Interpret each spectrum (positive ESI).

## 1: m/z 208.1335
strong (>30%): 190.1229 [C12H16NO+ loss of H2O] 208.1333 [C12H18NO2+ precursor]
medium (5-30%): 55.0547 [C4H7+] 83.0492 [C5H7O+] 84.9597 87.0441 [C4H7O2+] 95.0492 [C6H7O+] 99.0441 [C5H7O2+] 107.0856 [C8H11+] 109.0761 147.0917 148.1121 [C10H14N+ loss of C2H4O2] 149.1071 162.1276 [C11H16N+ loss of CH2O2] 163.0274 184.9695 191.1179 192.1021 [C11H14NO2+ loss of CH4]
What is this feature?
Composition C12H18NO2+; not identified further. Retention 1.2 min.

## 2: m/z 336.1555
strong (>30%): 258.1236 [C14H16N3O2+ loss of C2H6O3] 276.1342 [C14H18N3O3+ loss of C2H4O2]
medium (5-30%): 81.0336 [C5H5O+] 84.0808 [C5H10N+] 230.1293 [C13H16N3O+] 240.1129 [C14H14N3O+ loss of C2H8O4] 246.1236 [C13H16N3O2+ loss of C3H6O3] 259.1268 272.1391 [C15H18N3O2+ loss of CH2O2 + H2O] 277.1373 282.1241 [C16H16N3O2+ loss of 3 H2O] 300.1341 [C16H18N3O3+ loss of 2 H2O] 318.1452 [C16H20N3O4+ loss of H2O] 336.1568 [C16H22N3O5+ precursor]
weak (<5%): 70.0654 [C4H8N+] 229.0966 [C13H13N2O2+] 306.1447 [C15H20N3O4+ loss of CH2O] 319.1469
What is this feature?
Ion C16H22N3O5+, likely [M+H]+ of C16H21N3O5; structure open. Retention 1.2 min.

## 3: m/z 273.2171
strong (>30%): 84.0808 [C5H10N+] 86.0965 [C5H12N+] 142.0865 [C7H12NO2+]
medium (5-30%): 98.0964 [C6H12N+] 103.1230 [C5H15N2+] 159.1127 [C7H15N2O2+] 255.2069 [C14H27N2O2+ loss of H2O] 273.2173 [C14H29N2O3+ precursor]
weak (<5%): 85.0842 87.0998 99.0997 111.0442 143.0898 178.1226 [C11H16NO+ loss of C3H13NO2] 193.0863 221.0807 239.0912 256.1907
What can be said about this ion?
Ion C14H29N2O3+, likely [M+H]+ of C14H28N2O3; structure open. Retention 1.2 min.
